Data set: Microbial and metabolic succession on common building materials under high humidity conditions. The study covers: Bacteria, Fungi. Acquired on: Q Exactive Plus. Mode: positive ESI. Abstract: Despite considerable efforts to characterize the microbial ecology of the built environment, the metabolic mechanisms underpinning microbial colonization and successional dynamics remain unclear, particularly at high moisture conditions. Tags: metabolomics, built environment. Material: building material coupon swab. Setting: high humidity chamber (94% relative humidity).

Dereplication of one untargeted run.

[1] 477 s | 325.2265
84.0812 78 <C5H10N+>
86.0968 999 <C5H12N+>
87.1000 31
91.0546 528 <C7H7+>
92.0580 29
149.0229 32
181.0492 77
233.1644 523 <C14H21N2O+ (C7H8 lost)>
234.1681 63
325.2271 111 <C21H29N2O+ (precursor)>
Result: The ion is C21H29N2O+. (p = 1.00)

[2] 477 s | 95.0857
55.0549 55 <C4H7+ (C3H4 lost)>
65.0390 33 <C5H5+ (C2H6 lost)>
67.0548 597 <C5H7+ (C2H4 lost)>
68.0579 50
72.0281 45
93.0700 50
95.0859 999 <C7H11+ (precursor)>
Result: The ion is C7H11+. (p = 1.00)

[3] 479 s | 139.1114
55.0549 78 <C4H7+ (C5H8O lost)>
56.9655 910
69.0341 86 <C4H5O+ (C5H10 lost)>
69.0704 451 <C5H9+ (C4H6O lost)>
79.0545 159 <C6H7+ (C3H8O lost)>
81.0704 318 <C6H9+ (C3H6O lost)>
83.0496 999 <C5H7O+ (C4H8 lost)>
93.0701 786 <C7H9+ (C2H6O lost)>
95.0859 360 <C7H11+ (C2H4O lost)>
97.0651 362 <C6H9O+ (C3H6 lost)>
116.9723 160
121.0285 156
121.1011 645 <C9H13+ (H2O lost)>
139.1114 822 <C9H15O+ (precursor)>
Result: The ion is C9H15O+. (p = 1.00)

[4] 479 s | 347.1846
75.0265 202
99.0443 124 <C5H7O2+>
107.0856 176 <C8H11+>
153.0910 112 <C9H13O2+>
191.1062 97 <C12H15O2+>
203.1064 171 <C13H15O2+>
219.1009 149 <C13H15O3+>
225.1280 196 <C16H17O+>
265.1581 131 <C19H21O+ (CH6O4 lost)>
275.1994 101 <C18H27O2+ (C2O3 lost)>
283.1682 999 <C19H23O2+ (CH2O2 + H2O lost)>
284.1716 157
304.2306 106
329.1731 414 <C20H25O4+ (H2O lost)>
Result: The ion is C20H27O5+. (p = 1.00)

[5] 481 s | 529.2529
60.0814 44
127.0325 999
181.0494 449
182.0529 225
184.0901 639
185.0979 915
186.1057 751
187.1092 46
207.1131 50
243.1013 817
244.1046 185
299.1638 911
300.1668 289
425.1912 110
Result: No confident match or formula.

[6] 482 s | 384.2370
59.0498 158 <C3H7O+>
107.0860 70 <C8H11+>
163.0750 56 <C10H11O2+>
227.1438 112
241.1588 66 <C17H21O+>
245.1542 66
267.1746 141 <C19H23O+>
285.1526 63
285.1851 354 <C19H25O2+ (CH9NO4 lost)>
291.1583 999 <C17H23O4+ (C3H11NO2 lost)>
291.1892 55
292.1624 135
303.1955 118 <C19H27O3+ (CH7NO3 lost)>
331.1888 132 <C20H27O4+ (2 H2O + NH3 lost)>
Result: C20H34NO6+; most likely C20H30O6 as [M+NH4]+. No structure assigned. (p = 0.93)

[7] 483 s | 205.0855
57.0706 120 <C4H9+>
85.0288 84 <C4H5O2+>
87.0444 177 <C4H7O2+>
107.0859 21
109.1017 26
111.0442 22
131.0340 27
145.0651 29
149.0231 999 <C8H5O3+ (C4H8 lost)>
150.0267 60
159.1167 54
163.9406 50
187.0752 20
205.0857 142 <C12H13O3+ (precursor)>
Result: The ion is C12H13O3+. (p = 1.00)

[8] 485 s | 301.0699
95.0860 42
125.0960 41
163.1115 55
191.0703 116
209.1170 58
217.0492 999 <C12H9O4+ (C4H4O2 lost)>
218.0529 43
227.1275 42
240.2318 498
244.1042 50
245.1173 325
259.0592 174 <C14H11O5+ (C2H2O lost)>
283.0597 94 <C16H11O5+ (H2O lost)>
301.0719 178 <C16H13O6+ (precursor)>
Result: The ion is C16H13O6+. (p = 0.99)

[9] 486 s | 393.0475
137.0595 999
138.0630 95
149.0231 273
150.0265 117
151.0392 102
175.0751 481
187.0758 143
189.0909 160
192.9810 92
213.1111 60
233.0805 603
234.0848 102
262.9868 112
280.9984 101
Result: Unassigned.

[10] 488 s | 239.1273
59.0499 338 <C3H7O+>
91.0547 54 <C7H7+>
95.0857 43 <C7H11+>
103.0756 134 <C5H11O2+>
105.0338 999 <C7H5O+>
119.0859 96 <C9H11+>
123.0809 94 <C8H11O+>
133.1012 52 <C10H13+>
149.0233 106
149.0600 52 <C9H9O2+ (C4H10O2 lost)>
163.0751 704 <C10H11O2+ (C3H8O2 lost)>
164.0789 42
186.0621 80
221.1178 48 <C13H17O3+ (H2O lost)>
Result: C13H19O4+; most likely C13H18O4 as [M+H]+. No structure assigned. (p = 0.96).
Candidates for C13H18O4 [M+H]+, with the chance of each: 2-[2-(2-methoxyethoxy)ethoxy]-1-phenylethanone, COCCOCCOCC(=O)c1ccccc1 (14%); 1-(2-hydroxypropoxy)propan-2-yl benzoate, CC(O)COCC(C)OC(=O)c1ccccc1 (9%); something else (77%)

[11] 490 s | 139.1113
56.9655 979
69.0703 426 <C5H9+ (C4H6O lost)>
79.0547 142 <C6H7+ (C3H8O lost)>
81.0703 123 <C6H9+ (C3H6O lost)>
83.0496 999 <C5H7O+ (C4H8 lost)>
93.0702 885 <C7H9+ (C2H6O lost)>
95.0858 355 <C7H11+ (C2H4O lost)>
97.0652 283 <C6H9O+ (C3H6 lost)>
98.9618 107
111.0811 81 <C7H11O+ (C2H4 lost)>
116.9720 78
121.0288 113
121.1008 546 <C9H13+ (H2O lost)>
139.1112 925 <C9H15O+ (precursor)>
Result: The ion is C9H15O+. (p = 1.00).
Candidates for C9H14O [M+H]+, with the chance of each: 2,4-Nonadienal, CCCCC=CC=CC=O (14%); Isophorone, CC1=CC(=O)CC(C)(C)C1 (10%); CC(C)C1C=CC(=O)CC1 (4%); something else (72%)

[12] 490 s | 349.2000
107.0858 91 <C8H11+>
109.1014 251 <C8H13+>
161.0593 120 <C10H9O2+>
243.1738 120 <C17H23O+>
257.1890 154 <C18H25O+ (C2H4O4 lost)>
267.1728 229 <C19H23O+ (CH6O4 lost)>
285.1840 999 <C19H25O2+ (CH2O2 + H2O lost)>
286.1884 104
289.1433 100 <C17H21O4+ (C3H8O lost)>
289.1799 112 <C18H25O3+ (C2H4O2 lost)>
303.1945 433 <C19H27O3+ (CH2O2 lost)>
313.1791 101 <C20H25O3+ (2 H2O lost)>
331.1891 273 <C20H27O4+ (H2O lost)>
349.1980 176 <C20H29O5+ (precursor)>
Result: C20H29O5+; most likely C20H28O5 as [M+H]+. No structure assigned. (p = 0.96)

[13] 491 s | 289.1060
88.0761 29
106.0865 74
119.0856 27
229.0858 36
243.1011 216 <C15H15O3+ (CH2O2 lost)>
244.1046 22
247.0960 999 <C14H15O4+ (C2H2O lost)>
248.0992 86
271.0958 585 <C16H15O4+ (H2O lost)>
272.0991 69
289.1064 489 <C16H17O5+ (precursor)>
Result: C16H17O5+; most likely C16H16O5 as [M+H]+. No structure assigned. (p = 0.97).
Candidates for C16H16O5 [M+H]+, with the chance of each: COc1cc(O)cc2cc3c(c(O)c12)C(=O)CC(C)(O)C3 (7%); Torosachrysone, COc1cc(O)c2c(O)c3c(cc2c1)CC(C)(O)CC3=O (4%); something else (89%)

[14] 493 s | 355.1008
69.0705 38
71.0497 69 <C4H7O+>
95.0492 22
113.0597 195 <C6H9O2+>
131.0700 65 <C6H11O3+>
137.0231 77 <C7H5O3+>
179.0337 48 <C9H7O4+>
189.0178 278
207.0283 999 <C10H7O5+>
208.0313 62
Result: C16H19O9+; most likely C16H18O9 as [M+H]+. No structure assigned. (p = 0.96)

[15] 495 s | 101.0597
55.0550 999 <C4H7+ (CH2O2 lost)>
56.9654 458
57.0705 111 <C4H9+ (CO2 lost)>
59.0498 380 <C3H7O+ (C2H2O lost)>
59.0610 450
60.0451 110
61.0289 267 <C2H5O2+ (C3H4 lost)>
74.0606 359
74.0970 455
74.9372 67
79.0182 284
83.0495 703 <C5H7O+ (H2O lost)>
85.0289 80 <C4H5O2+ (CH4 lost)>
101.0600 935 <C5H9O2+ (precursor)>
Result: C5H9O2+; most likely C5H8O2 as [M+H]+. No structure assigned. (p = 0.94).
Candidates for C5H8O2 [M+H]+, with the chance of each: Acetylacetone, CC(=O)CC(C)=O (21%); Gamma-Valerolactone, CC1CCC(=O)O1 (4%); 3,3-Dimethylacrylic acid, CC(C)=CC(=O)O (4%); Glutaraldehyde, O=CCCCC=O (4%); Tiglic acid, CC=C(C)C(=O)O (3%); something else (64%)

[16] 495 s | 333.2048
107.0492 705 <C7H7O+>
133.0641 210 <C9H9O+>
147.0798 318 <C10H11O+>
187.1116 207 <C13H15O+>
213.1273 276 <C15H17O+>
229.1572 254
231.1372 760 <C15H19O2+>
247.1682 661 <C16H23O2+ (C4H6O2 lost)>
251.1788 410 <C19H23+ (CH6O4 lost)>
269.1891 841 <C19H25O+ (CH2O2 + H2O lost)>
277.1419 318 <C16H21O4+ (C4H8 lost)>
287.1988 653
315.1939 999 <C20H27O3+ (H2O lost)>
333.2040 798 <C20H29O4+ (precursor)>
Result: The ion is C20H29O4+. (p = 0.99)

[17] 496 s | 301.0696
107.0493 26
191.0700 101
215.0701 33
233.0803 999
234.0835 81
259.0595 58 <C14H11O5+ (C2H2O lost)>
301.0699 836 <C16H13O6+ (precursor)>
Result: The ion is C16H13O6+. (p = 0.99)

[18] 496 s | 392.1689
129.0697 37 <C10H9+>
137.0595 999 <C8H9O2+>
138.0628 57
149.0230 48
149.0594 37 <C9H9O2+>
157.0645 79 <C11H9O+>
163.0751 32 <C10H11O2+>
174.0672 50
175.0750 136 <C11H11O2+>
189.0906 278 <C12H13O2+>
233.0804 205 <C13H13O4+>
279.1011 62 <C18H15O3+>
311.1267 129 <C19H19O4+ (CH7NO3 lost)>
329.1372 43 <C19H21O5+ (CH5NO2 lost)>
Result: Level 3: C20H22O7 | [M+NH4]+ | Nortrachelogenin or isomer | COc1cc(CC2COC(=O)C2(O)Cc2ccc(O)c(OC)c2)ccc1O

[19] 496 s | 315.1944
91.0545 528 <C7H7+>
92.0579 255
95.0859 193 <C7H11+>
106.0864 340
133.0644 254 <C9H9O+>
147.0800 670 <C10H11O+>
149.0235 176 <C8H5O3+>
157.1008 351 <C12H13+>
195.1164 349 <C15H15+>
211.1483 187 <C16H19+>
233.1532 416 <C15H21O2+ (C5H6O lost)>
251.1817 321
269.1897 552 <C19H25O+ (CH2O2 lost)>
315.1939 999 <C20H27O3+ (precursor)>
Result: The ion is C20H27O3+. (p = 0.99).
Candidates for C20H28O4 [M+H-H2O]+, with the chance of each: CC(C)(O)c1ccc2c(c1)C(O)CC1C(C)(C(=O)O)CCCC21C (16%); CC(C)c1ccc2c(c1)C(OO)CC1C(C)(C(=O)O)CCCC21C (7%); CC(C)(O)c1ccc2c(c1)CCC1C(C)(C(=O)O)CCC(O)C21C (4%); something else (73%)

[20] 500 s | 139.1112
56.9655 683
69.0704 395 <C5H9+ (C4H6O lost)>
79.0546 189 <C6H7+ (C3H8O lost)>
81.0703 290 <C6H9+ (C3H6O lost)>
83.0495 999 <C5H7O+ (C4H8 lost)>
93.0701 636 <C7H9+ (C2H6O lost)>
95.0497 72 <C6H7O+ (C3H8 lost)>
95.0858 249 <C7H11+ (C2H4O lost)>
97.0649 301 <C6H9O+ (C3H6 lost)>
111.0807 64 <C7H11O+ (C2H4 lost)>
116.9722 263
121.0283 67
121.1012 402 <C9H13+ (H2O lost)>
139.1113 777 <C9H15O+ (precursor)>
Result: The ion is C9H15O+. (p = 1.00)

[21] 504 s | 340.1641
69.0704 390 <C5H9+>
157.0756 347 <C10H9N2+>
185.0704 505 <C11H9N2O+>
208.1109 106 <C15H14N+>
213.0652 236 <C12H9N2O2+>
226.0967 177 <C13H12N3O+>
227.0803 118 <C13H11N2O2+>
241.1582 178 <C17H21O+ (C2HN3O2 lost)>
254.0916 503 <C14H12N3O2+ (C5H10O lost)>
255.0752 999 <C14H11N2O3+ (C5H11N lost)>
266.0917 204 <C15H12N3O2+ (C4H10O lost)>
271.0944 114 <C14H13N3O3+•>
272.1021 595 <C14H14N3O3+ (C5H8 lost)>
284.1020 338 <C15H14N3O3+ (C4H8 lost)>
Result: C19H22N3O3+; most likely C19H21N3O3 as [M+H]+. No structure assigned. (p = 0.96).
Candidates for C19H21N3O3 [M+H]+, with the chance of each: C=CC(C)(C)c1[nH]c2ccccc2c1C=C1NC(=O)C(C)(O)NC1=O (16%); Cristatumin A, C=CC(C)(C)c1[nH]c2ccccc2c1C=C1NC(=O)C(CO)NC1=O (6%); something else (78%)

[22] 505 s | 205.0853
57.0706 125 <C4H9+>
81.0701 23
83.0496 42 <C5H7O+>
87.0443 175 <C4H7O2+>
105.0702 39
107.0856 98 <C8H11+ (C4H2O3 lost)>
109.1011 28
131.0858 39
145.0644 29
149.0229 999 <C8H5O3+ (C4H8 lost)>
150.0263 44
163.1117 34
175.0758 26
205.0854 43 <C12H13O3+ (precursor)>
Result: The ion is C12H13O3+. (p = 1.00)

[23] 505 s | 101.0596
55.0184 108 <C3H3O+ (C2H6O lost)>
55.0549 999 <C4H7+ (CH2O2 lost)>
56.9653 415
59.0498 382 <C3H7O+ (C2H2O lost)>
59.0610 491
60.0450 174
61.0290 219 <C2H5O2+ (C3H4 lost)>
70.0130 93
74.0606 218
74.0968 195
79.0182 225
83.0495 444 <C5H7O+ (H2O lost)>
88.0233 93
101.0600 698 <C5H9O2+ (precursor)>
Result: The ion is C5H9O2+. Possibly formed in the source. (p = 0.97)

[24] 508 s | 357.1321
121.0648 584 <C8H9O+>
129.0699 222 <C10H9+>
137.0595 999 <C8H9O2+>
149.0594 120 <C9H9O2+>
153.0907 204 <C9H13O2+>
157.0645 259 <C11H9O+>
174.0676 202 <C11H10O2+•>
175.0751 372 <C11H11O2+>
189.0908 544 <C12H13O2+>
233.0806 228 <C13H13O4+>
279.1010 161 <C18H15O3+ (C2H6O3 lost)>
293.1389 146
297.1845 206
311.1266 177 <C19H19O4+ (CH2O2 lost)>
Result: The ion is C20H21O6+. (p = 1.00)

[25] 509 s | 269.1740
57.0706 999 <C4H9+>
85.0652 583 <C5H9O+>
91.0546 164 <C7H7+>
93.0702 180 <C7H9+>
95.0859 142 <C7H11+>
105.0701 809 <C8H9+>
107.0855 122 <C8H11+>
121.1015 187 <C9H13+>
131.0854 409 <C10H11+>
187.1480 128 <C14H19+ (CH6O4 lost)>
195.1166 152
205.1585 312 <C14H21O+ (CH2O2 + H2O lost)>
211.1476 221
233.1534 186 <C15H21O2+ (2 H2O lost)>
Result: The ion is C15H25O4+. (p = 1.00)

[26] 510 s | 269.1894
57.0706 840 <C4H9+>
85.0652 546 <C5H9O+>
91.0545 159 <C7H7+>
93.0702 182 <C7H9+>
105.0700 671 <C8H9+>
121.1011 178 <C9H13+>
131.0853 419 <C10H11+>
169.1009 161 <C13H13+>
187.1480 135 <C14H19+ (C5H6O lost)>
195.1167 199 <C15H15+ (C4H10O lost)>
205.1582 305 <C14H21O+ (C5H4 lost)>
211.1478 217 <C16H19+ (C3H6O lost)>
233.1523 136
269.1891 999 <C19H25O+ (precursor)>
Result: The ion is C19H25O+. (p = 0.99)

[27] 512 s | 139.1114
56.9655 689
69.0340 85 <C4H5O+ (C5H10 lost)>
69.0706 536 <C5H9+ (C4H6O lost)>
79.0548 148 <C6H7+ (C3H8O lost)>
81.0704 274 <C6H9+ (C3H6O lost)>
83.0496 999 <C5H7O+ (C4H8 lost)>
93.0702 819 <C7H9+ (C2H6O lost)>
95.0860 280 <C7H11+ (C2H4O lost)>
97.0651 293 <C6H9O+ (C3H6 lost)>
98.9617 305
111.9931 72
116.9721 113
121.1014 532 <C9H13+ (H2O lost)>
139.1113 935 <C9H15O+ (precursor)>
Result: The ion is C9H15O+. (p = 1.00).
Candidates for C9H14O [M+H]+, with the chance of each: 2,4-Nonadienal, CCCCC=CC=CC=O (14%); Isophorone, CC1=CC(=O)CC(C)(C)C1 (10%); CC(C)C1C=CC(=O)CC1 (4%); something else (72%)

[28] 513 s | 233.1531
57.0705 175 <C4H9+>
69.0704 161 <C5H9+>
91.0546 153 <C7H7+>
105.0700 190 <C8H9+>
131.0852 446 <C10H11+>
133.1012 187 <C10H13+>
145.0650 165 <C10H9O+ (C5H12O lost)>
155.0703 188
173.0806 334
177.0908 999 <C11H13O2+ (C4H8 lost)>
187.1483 150 <C14H19+ (CH2O2 lost)>
215.1435 191 <C15H19O+ (H2O lost)>
217.1061 479
233.1534 262 <C15H21O2+ (precursor)>
Result: The ion is C15H21O2+. (p = 0.99)

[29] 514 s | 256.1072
99.0554 20 <C4H7N2O+>
130.0648 57 <C9H8N+>
157.0756 99 <C10H9N2+ (C4H5NO2 lost)>
158.0826 19
183.0912 106 <C12H11N2+ (C2H3NO2 lost)>
185.0706 273 <C11H9N2O+ (C3H5NO lost)>
185.1065 84 <C12H13N2+ (C2HNO2 lost)>
186.0738 21
195.0914 37 <C13H11N2+ (CH3NO2 lost)>
211.0859 46 <C13H11N2O+ (CH3NO lost)>
228.1125 67 <C13H14N3O+ (CO lost)>
238.0969 63 <C14H12N3O+ (H2O lost)>
239.0808 90 <C14H11N2O2+ (NH3 lost)>
256.1073 999 <C14H14N3O2+ (precursor)>
Result: The ion is C14H14N3O2+. (p = 1.00)

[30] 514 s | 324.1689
69.0704 139 <C5H9+>
130.0648 27 <C9H8N+>
183.0912 29 <C12H11N2+>
185.0705 102 <C11H9N2O+>
185.1064 32 <C12H13N2+>
228.1123 36 <C13H14N3O+ (C6H8O lost)>
238.0963 30 <C14H12N3O+ (C5H10O lost)>
239.0805 42 <C14H11N2O2+ (C5H11N lost)>
240.1121 39 <C14H14N3O+ (C5H8O lost)>
255.0996 126 <C14H13N3O2+•>
256.1071 999 <C14H14N3O2+ (C5H8 lost)>
257.1106 95
268.1070 299 <C15H14N3O2+ (C4H8 lost)>
269.1108 26
Result: neoechinulin A, C19H21N3O2, [M+H]+, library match (level 2). SMILES c1cccc2c(C=C3NC(=O)C(C)NC3=O)c(C(C)(C)C=C)[nH]c12 The spectrum does not separate it from C=CC(C)(C)c1[nH]c2ccccc2c1Cc1[nH]c(=O)c(C)nc1O.

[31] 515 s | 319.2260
95.0860 246 <C7H11+>
109.1013 463 <C8H13+>
123.1171 249 <C9H15+>
131.0851 346 <C10H11+>
147.1163 296 <C11H15+>
172.1204 287
199.1479 323 <C15H19+>
255.1745 279 <C18H23O+ (C2H8O2 lost)>
255.2102 773 <C19H27+ (CH2O2 + H2O lost)>
267.1745 332 <C19H23O+ (CH8O2 lost)>
273.1850 293 <C18H25O2+ (C2H6O lost)>
273.2214 999 <C19H29O+ (CH2O2 lost)>
285.1850 343 <C19H25O2+ (CH6O lost)>
301.2164 278 <C20H29O2+ (H2O lost)>
Result: The ion is C20H31O3+. (p = 1.00)

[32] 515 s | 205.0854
57.0705 161 <C4H9+>
68.9090 23
80.1010 21
87.0445 567 <C4H7O2+>
95.0851 26
105.0701 44 <C8H9+>
109.1010 33
116.9698 25
149.0230 999 <C8H5O3+ (C4H8 lost)>
159.1170 30
205.0865 26 <C12H13O3+ (precursor)>
Result: The ion is C12H13O3+. (p = 1.00)

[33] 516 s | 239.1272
57.0706 75 <C4H9+>
59.0498 404 <C3H7O+>
81.0704 61 <C6H9+>
91.0547 33
95.0861 64 <C7H11+>
103.0756 77 <C5H11O2+>
105.0337 999 <C7H5O+>
106.0372 36
119.0859 81 <C9H11+>
163.0751 733 <C10H11O2+ (C3H8O2 lost)>
164.0791 63
175.1481 56
203.1434 97
221.1528 110
Result: C13H19O4+; most likely C13H18O4 as [M+H]+. No structure assigned. (p = 0.95).
Candidates for C13H18O4 [M+H]+, with the chance of each: 2-[2-(2-methoxyethoxy)ethoxy]-1-phenylethanone, COCCOCCOCC(=O)c1ccccc1 (14%); 1-(2-hydroxypropoxy)propan-2-yl benzoate, CC(O)COCC(C)OC(=O)c1ccccc1 (9%); something else (77%)
